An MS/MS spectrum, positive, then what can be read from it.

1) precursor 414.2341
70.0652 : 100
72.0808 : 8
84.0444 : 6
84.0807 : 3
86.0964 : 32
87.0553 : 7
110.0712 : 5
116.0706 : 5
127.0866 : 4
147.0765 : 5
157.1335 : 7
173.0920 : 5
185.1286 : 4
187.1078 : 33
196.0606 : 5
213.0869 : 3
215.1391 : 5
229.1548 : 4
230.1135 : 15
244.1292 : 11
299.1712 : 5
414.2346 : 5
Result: C18H32N5O6+; most likely C18H31N5O6 as [M+H]+. No structure assigned. Estimated probability 0.91. It comes off at 2.1 min.
Assigned peaks: 414.2346 = C18H32N5O6+ precursor | 299.1712 = C13H23N4O4+ loss of C5H9NO2 | 244.1292 = C10H18N3O4+ loss of C8H14N2O2 | 230.1135 = C9H16N3O4+ loss of C9H16N2O2 | 215.1391 = C10H19N2O3+ loss of C8H13N3O3 | 196.0606 = C9H10NO4+ | 187.1078 = C8H15N2O3+ | 173.0920 = C7H13N2O3+ | 157.1335 = C8H17N2O+ | 147.0765 = C5H11N2O3+ | 127.0866 = C6H11N2O+ | 116.0706 = C5H10NO2+ | 110.0712 = C5H8N3+ | 87.0553 = C3H7N2O+ | 86.0964 = C5H12N+ | 84.0444 = C4H6NO+ | 72.0808 = C4H10N+ | 70.0652 = C4H8N+

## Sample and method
Sample origin: Mus musculus
MS platform: Q Exactive
Sample metadata: treatment: uninfected control; time: 12 days post infection; method: C8 reverse phase, positive mode, Q Exactive ddMS2; material: small intestine contents
Study: Mice GIMap Small-Intestine Positive
